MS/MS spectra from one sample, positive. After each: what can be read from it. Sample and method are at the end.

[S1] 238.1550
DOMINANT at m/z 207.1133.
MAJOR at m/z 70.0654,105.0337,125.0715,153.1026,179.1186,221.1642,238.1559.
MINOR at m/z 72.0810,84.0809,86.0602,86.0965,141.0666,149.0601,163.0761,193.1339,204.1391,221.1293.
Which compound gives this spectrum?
Tentative composition C12H20N3O2+. Another ion of the same compound would help confirm this. (p = 0.83). RT = 2.3 min.
Fragment ions: m/z 70.0654 C4H8N+; m/z 72.0810 C4H10N+; m/z 84.0809 C5H10N+; m/z 86.0602 C4H8NO+; m/z 86.0965 C5H12N+; m/z 105.0337 C7H5O+; m/z 125.0715 C6H9N2O+; m/z 141.0666 C6H9N2O2+ (loss of C6H11N); m/z 149.0601 C9H9O2+ (loss of C3H11N3); m/z 153.1026 C8H13N2O+ (loss of C4H7NO); m/z 163.0761 C10H11O2+ (loss of C2H9N3); m/z 179.1186 C10H15N2O+ (loss of C2H5NO); m/z 193.1339 C11H17N2O+ (loss of CH3NO); m/z 207.1133 C11H15N2O2+ (loss of CH5N); m/z 221.1293 C12H17N2O2+ (loss of NH3); m/z 238.1559 C12H20N3O2+ (precursor)

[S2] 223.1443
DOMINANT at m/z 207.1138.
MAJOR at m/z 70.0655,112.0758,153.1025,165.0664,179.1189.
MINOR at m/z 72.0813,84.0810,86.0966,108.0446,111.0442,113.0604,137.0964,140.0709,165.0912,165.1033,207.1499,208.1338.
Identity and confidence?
Tentative composition C12H19N2O2+. (p = 0.72). RT = 2.7 min.
Fragment ions: m/z 70.0655 C4H8N+; m/z 72.0813 C4H10N+; m/z 84.0810 C5H10N+; m/z 86.0966 C5H12N+; m/z 108.0446 C6H6NO+; m/z 111.0442 C6H7O2+; m/z 112.0758 C6H10NO+; m/z 113.0604 C6H9O2+; m/z 137.0964 C9H13O+ (loss of C3H6N2O); m/z 140.0709 C7H10NO2+ (loss of C5H9N); m/z 153.1025 C8H13N2O+ (loss of C4H6O); m/z 165.0664 C8H9N2O2+ (loss of C4H10); m/z 165.0912 C10H13O2+ (loss of C2H6N2); m/z 165.1033 C9H13N2O+ (loss of C3H6O); m/z 179.1189 C10H15N2O+ (loss of C2H4O); m/z 207.1138 C11H15N2O2+ (loss of CH4)

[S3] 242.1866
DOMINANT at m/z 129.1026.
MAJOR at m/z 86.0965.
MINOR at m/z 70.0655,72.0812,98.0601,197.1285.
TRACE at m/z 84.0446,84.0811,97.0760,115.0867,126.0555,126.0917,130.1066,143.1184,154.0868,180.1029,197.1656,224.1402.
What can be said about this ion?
Ion formula C12H24N3O2+; adduct and structure open. Likely class: Carboxylic acids and derivatives. (p = 0.98). RT = 1.7 min.
Possible structures (probability): isoleucyl-lysine, CCC(C)C(N)C(=O)NC(CCCCN)C(=O)O as [M+H-H2O]+ (0.09); 3-(4-aminobutyl)-6-(2-methylpropyl)piperazine-2,5-dione, CC(C)CC1NC(=O)C(CCCCN)NC1=O as [M+H]+ (0.08); none of these (0.83)
Fragment ions: m/z 70.0655 C4H8N+; m/z 72.0812 C4H10N+; m/z 84.0446 C4H6NO+; m/z 86.0965 C5H12N+; m/z 98.0601 C5H8NO+; m/z 115.0867 C5H11N2O+; m/z 126.0555 C6H8NO2+; m/z 129.1026 C6H13N2O+; m/z 197.1285 C10H17N2O2+ (loss of C2H7N)

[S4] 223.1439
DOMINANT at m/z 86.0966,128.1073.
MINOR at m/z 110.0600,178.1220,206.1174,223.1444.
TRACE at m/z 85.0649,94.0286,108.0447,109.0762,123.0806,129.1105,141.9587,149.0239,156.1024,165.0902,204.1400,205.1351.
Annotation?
Ion formula C12H19N2O2+; adduct and structure open. (p = 0.95). RT = 3.5 min.
Fragment ions: m/z 86.0966 C5H12N+; m/z 110.0600 C6H8NO+; m/z 128.1073 C7H14NO+ (loss of C5H5NO); m/z 206.1174 C12H16NO2+ (loss of NH3); m/z 223.1444 C12H19N2O2+ (precursor)

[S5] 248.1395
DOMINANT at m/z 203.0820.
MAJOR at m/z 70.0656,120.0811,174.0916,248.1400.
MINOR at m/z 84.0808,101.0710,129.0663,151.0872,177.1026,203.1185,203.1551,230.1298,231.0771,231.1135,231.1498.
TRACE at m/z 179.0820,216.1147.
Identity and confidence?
Tentative composition C13H18N3O2+. (p = 0.82). RT = 2.4 min.
Fragment ions: m/z 70.0656 C4H8N+; m/z 84.0808 C5H10N+; m/z 101.0710 C4H9N2O+; m/z 120.0811 C8H10N+; m/z 129.0663 C5H9N2O2+; m/z 151.0872 C8H11N2O+ (loss of C5H7NO); m/z 174.0916 C11H12NO+ (loss of C2H6N2O); m/z 177.1026 C10H13N2O+ (loss of C3H5NO); m/z 179.0820 C9H11N2O2+ (loss of C4H7N); m/z 203.0820 C11H11N2O2+ (loss of C2H7N); m/z 203.1185 C12H15N2O+ (loss of CH3NO); m/z 230.1298 C13H16N3O+ (loss of H2O); m/z 231.1135 C13H15N2O2+ (loss of NH3); m/z 248.1400 C13H18N3O2+ (precursor)

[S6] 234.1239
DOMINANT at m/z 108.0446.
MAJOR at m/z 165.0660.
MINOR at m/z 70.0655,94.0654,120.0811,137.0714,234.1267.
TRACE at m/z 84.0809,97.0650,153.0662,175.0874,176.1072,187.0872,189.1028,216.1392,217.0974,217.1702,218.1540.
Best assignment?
Tentative composition C12H16N3O2+. (p = 0.80). RT = 2.8 min.
Fragment ions: m/z 70.0655 C4H8N+; m/z 84.0809 C5H10N+; m/z 94.0654 C6H8N+; m/z 97.0650 C6H9O+; m/z 108.0446 C6H6NO+; m/z 120.0811 C8H10N+; m/z 137.0714 C7H9N2O+ (loss of C5H7NO); m/z 153.0662 C7H9N2O2+ (loss of C5H7N); m/z 165.0660 C8H9N2O2+ (loss of C4H7N); m/z 175.0874 C10H11N2O+ (loss of C2H5NO); m/z 176.1072 C11H14NO+ (loss of CH2N2O); m/z 187.0872 C11H11N2O+ (loss of CH5NO); m/z 189.1028 C11H13N2O+ (loss of CH3NO); m/z 217.0974 C12H13N2O2+ (loss of NH3); m/z 234.1267 C12H16N3O2+ (precursor)

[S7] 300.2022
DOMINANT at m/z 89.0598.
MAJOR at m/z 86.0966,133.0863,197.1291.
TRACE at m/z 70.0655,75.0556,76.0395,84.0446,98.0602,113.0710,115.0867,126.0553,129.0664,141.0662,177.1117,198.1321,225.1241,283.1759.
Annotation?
Ion formula C12H30NO7+; adduct and structure open. (p = 1.00). RT = 1.9 min.
Fragment ions: m/z 89.0598 C4H9O2+; m/z 133.0863 C6H13O3+; m/z 283.1759 C12H27O7+ (loss of NH3)

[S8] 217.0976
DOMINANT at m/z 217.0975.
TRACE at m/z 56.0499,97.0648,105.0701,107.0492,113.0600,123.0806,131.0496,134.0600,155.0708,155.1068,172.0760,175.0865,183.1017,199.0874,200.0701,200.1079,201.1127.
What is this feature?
Likely formula C12H12N2O2 ([M+H]+, ion C12H13N2O2+). (p = 0.89). RT = 2.8 min.
Fragment ions: m/z 56.0499 C3H6N+; m/z 97.0648 C6H9O+; m/z 105.0701 C8H9+; m/z 107.0492 C7H7O+; m/z 113.0600 C6H9O2+; m/z 123.0806 C8H11O+ (loss of C4H2N2O); m/z 131.0496 C9H7O+ (loss of C3H6N2O); m/z 134.0600 C8H8NO+ (loss of C4H5NO); m/z 172.0760 C11H10NO+ (loss of CH3NO); m/z 175.0865 C10H11N2O+ (loss of C2H2O); m/z 199.0874 C12H11N2O+ (loss of H2O); m/z 200.0701 C12H10NO2+ (loss of NH3); m/z 217.0975 C12H13N2O2+ (precursor)

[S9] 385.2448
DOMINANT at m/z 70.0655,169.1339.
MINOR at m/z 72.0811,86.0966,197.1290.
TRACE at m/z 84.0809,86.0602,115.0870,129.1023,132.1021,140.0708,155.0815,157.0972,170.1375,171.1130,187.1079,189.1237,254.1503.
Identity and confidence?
Likely formula C18H32N4O5 ([M+H]+, ion C18H33N4O5+). Likely class: Polypeptides. (p = 0.99). RT = 2.4 min.
Fragment ions: m/z 70.0655 C4H8N+; m/z 72.0811 C4H10N+; m/z 86.0602 C4H8NO+; m/z 86.0966 C5H12N+; m/z 115.0870 C5H11N2O+; m/z 140.0708 C7H10NO2+; m/z 155.0815 C7H11N2O2+; m/z 157.0972 C7H13N2O2+; m/z 169.1339 C9H17N2O+; m/z 187.1079 C8H15N2O3+; m/z 189.1237 C8H17N2O3+; m/z 197.1290 C10H17N2O2+; m/z 254.1503 C12H20N3O3+

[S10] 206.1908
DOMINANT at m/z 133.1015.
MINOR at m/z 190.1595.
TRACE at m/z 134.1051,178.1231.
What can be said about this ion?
Likely formula C14H23N ([M+H]+, ion C14H24N+). (p = 0.93). RT = 3.5 min.
Fragment ions: m/z 133.1015 C10H13+ (loss of C4H11N); m/z 190.1595 C13H20N+ (loss of CH4)

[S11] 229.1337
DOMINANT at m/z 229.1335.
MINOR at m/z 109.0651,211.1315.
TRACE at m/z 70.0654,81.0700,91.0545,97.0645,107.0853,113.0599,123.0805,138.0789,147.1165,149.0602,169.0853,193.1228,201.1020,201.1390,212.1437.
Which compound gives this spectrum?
Likely formula C14H16N2O ([M+H]+, ion C14H17N2O+). (p = 0.94). RT = 3.2 min.
Fragment ions: m/z 70.0654 C4H8N+; m/z 81.0700 C6H9+; m/z 91.0545 C7H7+; m/z 97.0645 C6H9O+; m/z 107.0853 C8H11+; m/z 109.0651 C7H9O+; m/z 123.0805 C8H11O+; m/z 138.0789 C7H10N2O+•; m/z 147.1165 C11H15+ (loss of C3H2N2O); m/z 201.1020 C12H13N2O+ (loss of C2H4); m/z 201.1390 C13H17N2+ (loss of CO); m/z 229.1335 C14H17N2O+ (precursor)

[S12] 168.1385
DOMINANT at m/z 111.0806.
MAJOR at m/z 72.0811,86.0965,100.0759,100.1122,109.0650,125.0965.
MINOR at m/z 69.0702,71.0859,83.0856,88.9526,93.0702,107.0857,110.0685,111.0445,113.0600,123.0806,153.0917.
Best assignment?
Ion formula C10H18NO+; adduct and structure open. (p = 1.00). RT = 3.8 min.
Fragment ions: m/z 69.0702 C5H9+ (loss of C5H9NO); m/z 71.0859 C5H11+ (loss of C5H7NO); m/z 72.0811 C4H10N+ (loss of C6H8O); m/z 83.0856 C6H11+ (loss of C4H7NO); m/z 86.0965 C5H12N+ (loss of C5H6O); m/z 93.0702 C7H9+ (loss of C3H9NO); m/z 100.0759 C5H10NO+ (loss of C5H8); m/z 100.1122 C6H14N+ (loss of C4H4O); m/z 107.0857 C8H11+ (loss of C2H7NO); m/z 109.0650 C7H9O+ (loss of C3H9N); m/z 111.0806 C7H11O+ (loss of C3H7N); m/z 123.0806 C8H11O+ (loss of C2H7N); m/z 125.0965 C8H13O+ (loss of C2H5N)

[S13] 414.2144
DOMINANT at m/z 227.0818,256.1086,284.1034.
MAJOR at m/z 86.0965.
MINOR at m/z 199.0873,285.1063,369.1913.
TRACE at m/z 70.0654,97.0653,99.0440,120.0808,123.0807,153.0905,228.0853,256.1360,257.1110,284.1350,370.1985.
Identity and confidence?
Ion formula C21H28N5O4+; adduct and structure open. Likely class: Carboxylic acids and derivatives. (p = 0.99). RT = 3.7 min.
Fragment ions: m/z 70.0654 C4H8N+; m/z 86.0965 C5H12N+; m/z 97.0653 C6H9O+; m/z 120.0808 C8H10N+; m/z 123.0807 C8H11O+; m/z 153.0905 C9H13O2+; m/z 199.0873 C12H11N2O+; m/z 227.0818 C13H11N2O2+; m/z 256.1086 C14H14N3O2+; m/z 284.1034 C15H14N3O3+; m/z 284.1350 C11H18N5O4+

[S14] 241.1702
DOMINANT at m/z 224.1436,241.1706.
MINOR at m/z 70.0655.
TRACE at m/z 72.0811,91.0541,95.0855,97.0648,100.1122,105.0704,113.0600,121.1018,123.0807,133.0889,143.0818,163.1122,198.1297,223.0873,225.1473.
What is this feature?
Ion formula C16H21N2+; adduct and structure open. (p = 0.99). RT = 3.5 min.
Fragment ions: m/z 70.0655 C4H8N+; m/z 72.0811 C4H10N+; m/z 91.0541 C7H7+; m/z 224.1436 C16H18N+ (loss of NH3); m/z 241.1706 C16H21N2+ (precursor)

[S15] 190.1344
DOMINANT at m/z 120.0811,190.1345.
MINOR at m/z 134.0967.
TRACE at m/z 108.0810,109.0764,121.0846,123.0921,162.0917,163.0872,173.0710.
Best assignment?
Ion formula C11H16N3+; adduct and structure open. (p = 0.94). RT = 2.2 min.
Fragment ions: m/z 108.0810 C7H10N+ (loss of C4H6N2); m/z 120.0811 C8H10N+ (loss of C3H6N2); m/z 134.0967 C9H12N+ (loss of C2H4N2); m/z 190.1345 C11H16N3+ (precursor)

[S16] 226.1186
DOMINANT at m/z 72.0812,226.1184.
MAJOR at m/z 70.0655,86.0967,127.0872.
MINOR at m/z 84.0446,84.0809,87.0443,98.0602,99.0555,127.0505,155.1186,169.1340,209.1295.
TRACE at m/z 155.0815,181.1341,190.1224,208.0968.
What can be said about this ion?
Tentative composition C10H16N3O3+. Another ion of the same compound would help confirm this. (p = 0.86). RT = 1.6 min.
Fragment ions: m/z 70.0655 C4H8N+; m/z 72.0812 C4H10N+; m/z 84.0446 C4H6NO+; m/z 84.0809 C5H10N+; m/z 86.0967 C5H12N+; m/z 87.0443 C4H7O2+; m/z 98.0602 C5H8NO+; m/z 99.0555 C4H7N2O+; m/z 127.0505 C5H7N2O2+ (loss of C5H9NO); m/z 127.0872 C6H11N2O+ (loss of C4H5NO2); m/z 155.0815 C7H11N2O2+ (loss of C3H5NO); m/z 155.1186 C8H15N2O+ (loss of C2HNO2); m/z 226.1184 C10H16N3O3+ (precursor)

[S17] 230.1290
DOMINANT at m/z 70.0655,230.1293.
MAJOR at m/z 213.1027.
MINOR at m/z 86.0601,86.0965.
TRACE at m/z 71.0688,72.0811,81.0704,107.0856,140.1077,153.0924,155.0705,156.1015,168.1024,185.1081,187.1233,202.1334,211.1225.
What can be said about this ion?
Ion formula C13H16N3O+; adduct and structure open. (p = 0.94). RT = 2.0 min.
Possible structures for C13H15N3O [M+H]+ (probability): N-(1H-indol-3-yl)pyrrolidine-2-carboxamide, O=C(Nc1c[nH]c2ccccc12)C1CCCN1 (0.32); none of these (0.68)
Fragment ions: m/z 70.0655 C4H8N+; m/z 72.0811 C4H10N+; m/z 81.0704 C6H9+; m/z 86.0601 C4H8NO+; m/z 86.0965 C5H12N+; m/z 107.0856 C8H11+; m/z 185.1081 C12H13N2+ (loss of CH3NO); m/z 187.1233 C12H15N2+ (loss of HNCO); m/z 202.1334 C12H16N3+ (loss of CO); m/z 213.1027 C13H13N2O+ (loss of NH3); m/z 230.1293 C13H16N3O+ (precursor)

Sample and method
Organism or sample type: Homo sapiens
Mass spectrometer: Q Exactive
Method: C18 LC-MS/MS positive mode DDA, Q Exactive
Treatment: hydrogen peroxide bleaching
Material: tooth crown (enamel and dentin)
Project: phase 3 300 human teeth samples
Tags: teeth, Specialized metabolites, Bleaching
